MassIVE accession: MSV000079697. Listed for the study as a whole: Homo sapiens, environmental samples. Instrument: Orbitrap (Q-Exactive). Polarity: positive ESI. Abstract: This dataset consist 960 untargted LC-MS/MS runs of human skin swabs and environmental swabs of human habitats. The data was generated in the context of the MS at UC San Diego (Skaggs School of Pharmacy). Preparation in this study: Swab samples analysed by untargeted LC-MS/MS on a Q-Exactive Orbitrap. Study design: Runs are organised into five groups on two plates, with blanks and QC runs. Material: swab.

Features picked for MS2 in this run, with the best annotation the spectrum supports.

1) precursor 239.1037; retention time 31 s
strong (>30%): 136.0758 [C8H10NO+ (loss of C3H5NO3)] 165.0546 [C9H9O3+ (loss of C2H6N2O)] 182.0811 [C9H12NO3+ (loss of C2H3NO)] 193.0973 [C10H13N2O2+ (loss of CH2O2)] 221.0923 [C11H13N2O3+ (loss of H2O)]
medium (5-30%): 89.0603 113.9640 121.0399 123.0443 [C7H7O2+ (loss of C4H8N2O2)] 137.0796 139.0519 183.0871 222.0776 239.1045 [precursor]
Interpretation: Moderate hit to Gly-Tyr, NCC(=O)NC(Cc1ccc(O)cc1)C(=O)O; C11H14N2O4 as [M+H]+. The formula is firmer than the structure. Class: Organic acids and derivatives > Carboxylic acids and derivatives.

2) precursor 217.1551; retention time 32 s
strong (>30%): 85.0289 [C4H5O2+ (loss of C6H16N2O)] 86.0606 [C4H8NO+ (loss of C6H13NO2)] 99.0445 [C5H7O2+ (loss of C5H14N2O)] 106.0654 [C7H8N+ (loss of C3H13NO3)] 113.1076 [C6H13N2+ (loss of C4H8O3)] 118.0865 [C5H12NO2+ (loss of C5H9NO)] 171.1492 [C9H19N2O+ (loss of CH2O2)] 217.1542 [precursor]
medium (5-30%): 86.0970 [C5H12N+ (loss of C5H9NO3)] 88.0397 [C3H6NO2+ (loss of C7H15NO)] 97.0653 [C6H9O+ (loss of C4H12N2O2)] 102.0917 [C5H12NO+ (loss of C5H9NO2)] 161.0189 191.0230
Interpretation: Best ion formula, uncertain: C10H21N2O3+.

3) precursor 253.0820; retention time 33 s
strong (>30%): 235.0713 [C11H11N2O4+ (loss of H2O)]
medium (5-30%): 87.0446 [C4H7O2+ (loss of C7H6N2O3)] 113.9640 120.0810 [C8H10N+ (loss of C3H3NO5)] 121.0398 [C6H5N2O+ (loss of C5H8O4)] 136.0758 [C8H10NO+ (loss of C3H3NO4)] 165.0544 [C9H9O3+ (loss of C2H4N2O2)] 182.0812 [C9H12NO3+ (loss of C2HNO2)] 217.0608 [C11H9N2O3+ (loss of 2 H2O)] 236.0743 253.0855
Interpretation: C11H13N2O5+; most likely C11H12N2O5 as [M+H]+. No structure assigned.
Candidates for C11H12N2O5 [M+H]+, with the chance of each: O=C(O)CCCC(=O)Nc1ncccc1C(=O)O (in silico) 15% | not listed 85%

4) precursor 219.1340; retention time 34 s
strong (>30%): 86.0970 [C5H12N+ (loss of C4H7NO4)] 132.1020 [C6H14NO2+ (loss of C3H5NO2)] 173.1285 [C8H17N2O2+ (loss of CH2O2)]
medium (5-30%): 85.0654 87.0558 [C3H7N2O+ (loss of C6H12O3)] 128.1072 133.1055 140.1071 141.0548 144.1021 174.0775 174.1316 201.1234 [C9H17N2O3+ (loss of H2O)] 219.1334 [precursor]
Interpretation: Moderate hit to Serylleucine, CC(C)CC(NC(=O)C(N)CO)C(=O)O; C9H18N2O4 as [M+H]+. The formula is firmer than the structure. (Organic acids and derivatives / Carboxylic acids and derivatives)

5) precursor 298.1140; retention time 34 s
strong (>30%): 152.0567 [C5H6N5O+ (loss of C6H10O4)]
medium (5-30%): 153.0612 166.0724 [C6H8N5O+ (loss of C5H8O4)]
weak (<5%): 121.0399 [C6H5N2O+ (loss of C5H11N3O4)] 123.0572 161.0186 [C4H5N2O5+ (loss of C7H11N3)]
Interpretation: The ion is C11H16N5O5+.

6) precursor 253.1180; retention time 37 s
strong (>30%): 139.0502 [C6H7N2O2+ (loss of C6H10O2)] 253.1181 [precursor]
medium (5-30%): 97.0652 [C6H9O+ (loss of C6H8N2O3)] 121.0399 [C6H5N2O+ (loss of C6H12O3)] 235.0712
weak (<5%): 120.0811 [C8H10N+ (loss of C4H7NO4)] 140.0540 177.0659 [C9H9N2O2+ (loss of C3H8O2)] 235.1077 [C12H15N2O3+ (loss of H2O)]
Interpretation: C12H17N2O4+; most likely C12H16N2O4 as [M+H]+. No structure assigned.

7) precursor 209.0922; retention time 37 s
strong (>30%): 191.0814 [C10H11N2O2+ (loss of H2O)]
medium (5-30%): 121.0398 [C6H5N2O+ (loss of C4H8O2)] 192.0849 209.0923 [precursor]
Interpretation: Best ion formula, uncertain: C10H13N2O3+.

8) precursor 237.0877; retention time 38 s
strong (>30%): 94.0656 [C6H8N+ (loss of C5H5NO4)] 136.0757 [C8H10NO+ (loss of C3H3NO3)] 146.0600 [C9H8NO+ (loss of C2H5NO3)] 150.0549 [C8H8NO2+ (*C(=O)c1ccccc1NC=O)] 174.0549 [C10H8NO2+ (loss of CH5NO2)] 192.0655 [C10H10NO3+ (loss of CH3NO)] 202.0497 [C11H8NO3+ (loss of H2O + NH3)] 220.0603 [C11H10NO4+ (loss of NH3)]
medium (5-30%): 118.0654 [C8H8N+ (loss of C3H5NO4)] 137.0791 164.0705 [C9H10NO2+ (*CC(=O)c1ccccc1NC=O)] 177.0532 192.1013 237.0893 [precursor]
Interpretation: C11H12N2O4, seen as [M+H]+. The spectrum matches Formylkynurenine, NC(CC(=O)c1ccccc1NC=O)C(=O)O (MSI level 2). (Organic oxygen compounds / Organooxygen compounds)

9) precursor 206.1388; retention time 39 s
strong (>30%): 76.0763 [C3H10NO+ (loss of C6H10O3)] 102.0554 [C4H8NO2+ (loss of C5H12O2)] 188.1281 [C9H18NO3+ (loss of H2O)] 206.1385 [precursor]
medium (5-30%): 85.0653 [C5H9O+ (loss of C4H11NO3)] 95.0496 [C6H7O+ (loss of C3H13NO3)] 103.0758 [C5H11O2+ (loss of C4H9NO2)] 120.0810 170.1175 [C9H16NO2+ (loss of 2 H2O)] 171.0652 189.1315
weak (<5%): 166.0862
Interpretation: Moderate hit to Dexpanthenol, CC(C)(CO)C(O)C(=O)NCCCO; C9H19NO4 as [M+H]+. The formula is firmer than the structure. Compound class: Fatty Acyls.

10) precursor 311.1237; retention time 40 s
strong (>30%): 136.0758 [C8H10NO+ tyrosine immonium] 165.0546 [C9H9O3+ (*C(Cc1ccc(O)cc1)C(=O)O)] 182.0812 [C9H12NO3+ (loss of C5H7NO3)]
medium (5-30%): 84.0450 [C4H6NO+] 123.0442 [C7H7O2+ (loss of C7H12N2O4)] 130.0500 [C5H8NO3+ (loss of C9H11NO3)] 139.0500 147.0441 [C9H7O2+ (loss of C5H12N2O4)] 166.0580 183.0847 202.0862 [C12H12NO2+ (loss of C2H7NO4)] 248.0912 [C13H14NO4+ (loss of CH5NO2)] 294.0958 311.1237 [precursor]
Interpretation: Glutamyltyrosine, C14H18N2O6, [M+H]+, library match (level 2). SMILES NC(CCC(O)=NC(Cc1ccc(O)cc1)C(=O)O)C(=O)O. Class: Organic acids and derivatives > Carboxylic acids and derivatives.

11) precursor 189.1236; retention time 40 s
strong (>30%): 86.0970 [C5H12N+ (loss of C3H5NO3)] 132.1020 [C6H14NO2+ (loss of C2H3NO)] 143.1179 [C7H15N2O+ (loss of CH2O2)]
medium (5-30%): 75.0559 [C2H7N2O+ (loss of C6H10O2)] 86.0606 [C4H8NO+ (loss of C4H9NO2)] 87.1002 133.1055
weak (<5%): 144.1216 189.1234 [precursor]
Interpretation: C8H17N2O3+; most likely C8H16N2O3 as [M+H]+. No structure assigned. Class: Carboxylic acids and derivatives.
Candidates for C8H16N2O3 [M+H]+, with the chance of each: Gly-Ile, CCC(C)C(NC(=O)CN)C(=O)O 15% | Gly-Leu, CC(C)CC(NC(=O)CN)C(=O)O 12% | not listed 73%

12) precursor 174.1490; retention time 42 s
strong (>30%): 128.1071 [C7H14NO+ (loss of C2H6O)] 174.1488 [precursor]
medium (5-30%): 81.0340 [C5H5O+ (loss of C4H15NO)] 100.1124 [C6H14N+ (loss of C3H6O2)] 102.0553 [C4H8NO2+ (loss of C5H12)] 116.0709 [C5H10NO2+ (loss of C4H10)] 118.0864 [C5H12NO2+ (loss of C4H8)] 123.1169 151.9376 159.0764
weak (<5%): 84.0450 [C4H6NO+ (loss of C5H14O)] 85.0653 [C5H9O+ (loss of C4H11NO)] 97.0653 [C6H9O+ (loss of C3H11NO)] 100.0761 [C5H10NO+ (loss of C4H10O)]
Interpretation: C9H20NO2+; most likely C9H19NO2 as [M+H]+. No structure assigned.

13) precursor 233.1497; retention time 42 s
strong (>30%): 86.0970 [C5H12N+ (loss of C5H9NO4)] 132.1020 [C6H14NO2+ (loss of C4H7NO2)] 187.1441 [C9H19N2O2+ (loss of CH2O2)] 207.0313 233.1492 [precursor]
medium (5-30%): 85.0290 [C4H5O2+ (loss of C6H16N2O2)] 99.0446 [C5H7O2+ (loss of C5H14N2O2)] 113.0601 [C6H9O2+ (loss of C4H12N2O2)] 130.9791 148.9897 181.0859 199.0965 205.0159 215.1389 [C10H19N2O3+ (loss of H2O)]
Interpretation: C10H21N2O4+; most likely C10H20N2O4 as [M+H]+. No structure assigned. Class: Carboxylic acids and derivatives.

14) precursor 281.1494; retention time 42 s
strong (>30%): 136.0757 [C8H10NO+ (loss of C6H11NO3)]
medium (5-30%): 119.0494 [C8H7O+ (loss of C6H14N2O3)] 137.0793 165.0545 [C9H9O3+ (loss of C5H12N2O)] 182.0812 [C9H12NO3+ (loss of C5H9NO)] 221.0768 281.1469 [precursor]
weak (<5%): 235.1445 [C13H19N2O2+ (loss of CH2O2)]
Interpretation: C14H21N2O4+; most likely C14H20N2O4 as [M+H]+. No structure assigned. Class: Carboxylic acids and derivatives.

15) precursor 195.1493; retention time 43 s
strong (>30%): 195.1492 [precursor]
medium (5-30%): 137.1073 [C8H13N2+ (loss of C3H6O)] 138.1154 152.1308
weak (<5%): 89.0602 124.0997 136.1121 [C9H14N+ (loss of C2H5NO)] 137.0600 138.0660 139.1234 [C8H15N2+ (loss of C3H4O)] 150.0550 153.1381 [C9H17N2+ (loss of C2H2O)] 167.1181 [C9H15N2O+ (loss of C2H4)] 178.1225 [C11H16NO+ (loss of NH3)]
Interpretation: The ion is C11H19N2O+.

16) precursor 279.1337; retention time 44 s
strong (>30%): 116.0709 [C5H10NO2+ (loss of C9H9NO2)] 136.0757 [C8H10NO+ (loss of C6H9NO3)]
medium (5-30%): 137.0792 221.0779 279.1340 [precursor]
weak (<5%): 91.0548 [C7H7+ (loss of C7H12N2O4)] 117.0744 119.0494 [C8H7O+ (loss of C6H12N2O3)] 176.0706 215.1391 271.0121
Interpretation: Level 3: C14H18N2O4 | [M+H]+ | tyrosyl-proline or isomer | NC(Cc1ccc(O)cc1)C(=O)N1CCCC1C(=O)O. (Organic acids and derivatives / Carboxylic acids and derivatives)

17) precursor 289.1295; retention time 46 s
strong (>30%): 230.0810 [C13H12NO3+ (loss of CH5N3)] 289.1292 [precursor]
medium (5-30%): 176.1182 [C10H14N3+ (loss of C4H3NO3)] 212.0704 [C13H10NO2+ (loss of CH7N3O)] 231.0844
weak (<5%): 135.0441 [C8H7O2+ (loss of C6H10N4O)] 139.0390 [C7H7O3+ (loss of C7H10N4)] 271.1186 [C14H15N4O2+ (loss of H2O)]
Interpretation: The ion is C14H17N4O3+.

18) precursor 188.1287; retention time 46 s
strong (>30%): 86.0970 [C5H12N+ (loss of C4H6O3)] 132.1020 [C6H14NO2+ (loss of C3H4O)] 142.1227 [C8H16NO+ (loss of CH2O2)]
medium (5-30%): 81.0705 [C6H9+ (loss of C3H9NO3)] 111.0808 [C7H11O+ (loss of C2H7NO2)] 128.1069 [C7H14NO+ (loss of C2H4O2)] 139.0866 143.1192 143.1277 188.1293 [precursor]
weak (<5%): 95.0497 [C6H7O+ (loss of C3H11NO2)] 121.9663
Interpretation: The ion is C9H18NO3+. Class: Carboxylic acids and derivatives.

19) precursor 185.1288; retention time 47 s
strong (>30%): 126.0914 [C7H12NO+ (loss of C2H5NO)]
medium (5-30%): 98.0604 [C5H8NO+ (loss of C4H9NO)] 100.0761 [C5H10NO+ (loss of C4H7NO)] 125.1075 127.0948 143.1178 [C7H15N2O+ (loss of C2H2O)] 185.1284 [precursor]
Interpretation: The ion is C9H17N2O2+.

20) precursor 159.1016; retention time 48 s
strong (>30%): 97.0652 [C6H9O+ (loss of C2H6O2)] 141.0910 [C8H13O2+ (loss of H2O)]
medium (5-30%): 81.0705 [C6H9+ (loss of C2H6O3)] 95.0860 [C7H11+ (loss of CH2O2 + H2O)] 98.0685 113.0600 [C6H9O2+ (loss of C2H6O)] 113.9639 123.0806 141.0546
weak (<5%): 142.0945
Interpretation: C8H15O3+; most likely C8H14O3 as [M+H]+. No structure assigned.

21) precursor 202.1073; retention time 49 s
strong (>30%): 86.0606 [C4H8NO+ (loss of C5H8O3)] 99.0445 [C5H7O2+ (loss of C4H9NO2)] 184.0968 [C9H14NO3+ (loss of H2O)]
medium (5-30%): 87.0446 [C4H7O2+ (loss of C5H9NO2)] 97.0652 [C6H9O+ (loss of C3H7NO3)] 98.0605 [C5H8NO+ (loss of C4H8O3)] 104.0710 [C4H10NO2+ (loss of C5H6O2)] 109.0651 [C7H9O+ (loss of C2H7NO3)] 125.0599 [C7H9O2+ (loss of C2H7NO2)] 138.0913 [C8H12NO+ (loss of CH2O2 + H2O)] 155.1066 166.0862 [C9H12NO2+ (loss of 2 H2O)] 167.0702 [C9H11O3+ (loss of H2O + NH3)] 202.1070 [precursor]
Interpretation: The ion is C9H16NO4+.

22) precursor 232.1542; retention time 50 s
strong (>30%): 85.0290 [C4H5O2+ (loss of C7H17NO2)] 232.1540 [precursor]
medium (5-30%): 81.0706 [C6H9+ (loss of C5H13NO4)] 85.0409 86.0970 [C5H12N+ (loss of C6H10O4)] 99.0809 [C6H11O+ (loss of C5H11NO3)] 128.1072 [C7H14NO+ (loss of C4H8O3)] 140.1086 144.1021 [C7H14NO2+ (loss of C4H8O2)] 173.0808 [C8H13O4+ (loss of C3H9N)] 181.0859 186.1514 199.0965 215.0597
Interpretation: [M+H]+ of CAR 4:0, C11H21NO4 (rule-based lipid annotation).

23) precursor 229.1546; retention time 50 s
strong (>30%): 86.0970 [C5H12N+ (loss of C6H9NO3)] 116.0709 [C5H10NO2+ (loss of C6H11NO)] 167.0702 229.1545 [precursor]
medium (5-30%): 85.0290 [C4H5O2+ (loss of C7H16N2O)] 85.0401 [C3H5N2O+ (loss of C8H16O2)] 97.0653 [C6H9O+ (loss of C5H12N2O2)] 115.0869 [C5H11N2O+ (loss of C6H10O2)] 126.0915 [C7H12NO+ (loss of C4H9NO2)] 151.0754 [C9H11O2+ (loss of C2H10N2O)] 168.0737 169.0859 [C9H13O3+ (loss of C2H8N2)] 185.1286 [C9H17N2O2+ (loss of C2H4O)] 211.1098
Interpretation: C11H21N2O3+; most likely C11H20N2O3 as [M+H]+. No structure assigned. Class: Carboxylic acids and derivatives.
Candidates for C11H20N2O3 [M+H]+, with the chance of each: Leucylproline, CC(C)CC(N)C(=O)N1CCCC1C(=O)O 9% | H-Ile-Pro-OH, CCC(C)C(N)C(=O)N1CCCC1C(=O)O 3% | not listed 88%

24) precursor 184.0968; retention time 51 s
strong (>30%): 98.0605 [C5H8NO+ (loss of C4H6O2)] 126.0915 [C7H12NO+ (loss of C2H2O2)] 166.0861 [C9H12NO2+ (loss of H2O)]
medium (5-30%): 87.0446 [C4H7O2+ (loss of C5H7NO)] 97.0652 [C6H9O+ (loss of C3H5NO2)] 102.0917 [C5H12NO+ (loss of C4H2O2)] 109.0651 [C7H9O+ (loss of C2H5NO2)] 113.0963 [C7H13O+ (loss of C2HNO2)] 121.0650 [C8H9O+ (loss of CH5NO2)] 125.0599 [C7H9O2+ (loss of C2H5NO)] 125.1075 138.0913 [C8H12NO+ (loss of CH2O2)] 143.1178 184.0967 [precursor]
Interpretation: The ion is C9H14NO3+.

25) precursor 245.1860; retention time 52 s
strong (>30%): 116.0709 [C5H10NO2+ (loss of C7H15NO)] 182.1539 [C11H20NO+ (loss of CH5NO2)]
medium (5-30%): 117.0743 183.1575 227.1752 [C12H23N2O2+ (loss of H2O)] 228.1590 [C12H22NO3+ (loss of NH3)] 245.1858 [precursor]
weak (<5%): 86.0970 [C5H12N+ (loss of C7H13NO3)]
Interpretation: C12H25N2O3+; most likely C12H24N2O3 as [M+H]+. No structure assigned. Class: Carboxylic acids and derivatives.

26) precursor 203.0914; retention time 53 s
strong (>30%): 86.0606 101.0601 [C5H9O2+ (loss of C4H6O3)] 111.0444 [C6H7O2+ (loss of C3H8O3)] 129.0547 [C6H9O3+ (loss of C3H6O2)] 141.0910 [C8H13O2+ (loss of CH2O3)] 184.1331 203.0913 [precursor]
medium (5-30%): 81.0705 [C6H9+ (loss of C3H6O5)] 83.0497 [C5H7O+ (loss of C4H8O4)] 87.0446 [C4H7O2+ (loss of C5H8O3)] 109.0652 [C7H9O+ (loss of C2H6O4)] 114.0552 147.0652 [C6H11O4+ (loss of C3H4O)] 169.0860
Interpretation: The ion is C9H15O5+.

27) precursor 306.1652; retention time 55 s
strong (>30%): 86.0970 [C5H12N+] 102.0554 [C4H8NO2+] 129.0659 [C5H9N2O2+ (loss of C7H15NO4)] 132.1020 [C6H14NO2+ (loss of C6H10N2O4)] 147.0764 [C5H11N2O3+ (loss of C7H13NO3)] 175.0713 [C6H11N2O4+ (loss of C6H13NO2)] 219.1338 [C9H19N2O4+ (loss of C3H5NO2)]
medium (5-30%): 84.0449 [C4H6NO+] 85.0291 [C4H5O2+] 103.0394 [C4H7O3+] 127.0391 [C6H7O3+ (loss of C6H17N3O3)] 173.1286 [C8H17N2O2+ (loss of C4H7NO4)] 288.1552 [C12H22N3O5+ (loss of H2O)] 306.1620
Interpretation: C12H24N3O6+; most likely C12H23N3O6 as [M+H]+. No structure assigned. Class: Polypeptides.
Candidates for C12H23N3O6 [M+H]+, with the chance of each: Ser-Ser-Leu, CC(C)CC(NC(=O)C(CO)NC(=O)C(N)CO)C(=O)O 14% | Ser-Ser-Ile, CCC(C)C(NC(=O)C(CO)NC(=O)C(N)CO)C(=O)O 7% | not listed 79%

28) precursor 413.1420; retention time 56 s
strong (>30%): 413.1417 [precursor]
medium (5-30%): 140.0683 250.0810 [C11H15NaO5+•] 251.0886 [C11H16NaO5+ (loss of C6H10O5)]
weak (<5%): 125.0969 139.0508 183.0993 [C8H16NaO3+] 185.0442 [C8H9O5+] 189.0527 [C9H10NaO3+] 203.0256 225.0064 246.1264 252.0963 282.1496
Interpretation: C17H26NaO10+; most likely C17H26O10 as [M+Na]+. No structure assigned.
Candidates for C17H26O10 [M+Na]+, with the chance of each: COc1cc(CC(O)CO)cc(OC)c1OC1OC(CO)C(O)C(O)C1O 48% | not listed 52%

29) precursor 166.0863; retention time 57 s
strong (>30%): 120.0810 [C8H10N+ (loss of CH2O2)]
medium (5-30%): 121.0844
weak (<5%): 125.0598 149.0598 [C9H9O2+ (loss of NH3)] 166.0860 [precursor]
Interpretation: Tentative: Phenylalanine (C9H11NO2, [M+H]+), NC(Cc1ccccc1)C(=O)O, or a close isomer. (Carboxylic acids and derivatives)

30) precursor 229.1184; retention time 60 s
strong (>30%): 84.0450 [C4H6NO+ (*C1CCC(=O)N1)] 118.0865 [C5H12NO2+ (loss of C5H5NO2)] 183.1128 [C9H15N2O2+ (loss of CH2O2)]
medium (5-30%): 86.0970 [C5H12N+ (loss of C5H5NO4)] 116.0709 [C5H10NO2+ (loss of C5H7NO2)] 138.0913 [C8H12NO+ (loss of C2H5NO3)] 155.1178 [C8H15N2O+ (loss of C2H2O3)] 184.1163 229.1183 [precursor]
weak (<5%): 119.0900
Interpretation: Neutral formula C10H16N2O4 ([M+H]+); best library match Pyroglutamylvaline, SMILES CC(C)C(NC(=O)C1CCC(=O)N1)C(=O)O. Compound class: Carboxylic acids and derivatives.

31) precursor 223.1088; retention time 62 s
strong (>30%): 120.0810 [C8H10N+ phenylalanine immonium] 166.0863 [C9H12NO2+ (*NC(Cc1ccccc1)C(=O)O)]
medium (5-30%): 121.0844 167.0898 177.1023 [C10H13N2O+ (loss of CH2O2)] 183.0992
weak (<5%): 111.0808
Interpretation: C11H14N2O3, seen as [M+H]+. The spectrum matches Glycyl-L-phenylalanine, NCC(=O)NC(Cc1ccccc1)C(=O)O (MSI level 2). Compound class: Organic acids and derivatives > Carboxylic acids and derivatives.

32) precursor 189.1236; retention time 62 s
strong (>30%): 128.1071 [C7H14NO+ (loss of CH3NO2)] 189.1234 [precursor]
medium (5-30%): 85.0402 [C3H5N2O+ (loss of C5H12O2)] 85.0654 [C5H9O+ (loss of C3H8N2O2)] 86.0970 [C5H12N+ (loss of C3H5NO3)] 87.0558 [C3H7N2O+ (loss of C5H10O2)] 89.0351 [C2H5N2O2+ (loss of C6H12O)] 93.0703 [C7H9+ (loss of CH8N2O3)] 100.1125 [C6H14N+ (loss of C2H3NO3)] 111.0808 [C7H11O+ (loss of CH6N2O2)] 129.0911 [C7H13O2+ (loss of CH4N2O)] 139.9822 154.0882 167.9794
Interpretation: C8H17N2O3+; most likely C8H16N2O3 as [M+H]+. No structure assigned.

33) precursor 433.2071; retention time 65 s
strong (>30%): 188.0705 [C11H10NO2+]
medium (5-30%): 146.0600 [C9H8NO+] 189.0740 205.0971 [C11H13N2O2+] 303.0858 [C16H15O6+ (loss of C5H14N4)]
weak (<5%): 206.1006
Interpretation: C21H29N4O6+; most likely C21H28N4O6 as [M+H]+. No structure assigned.
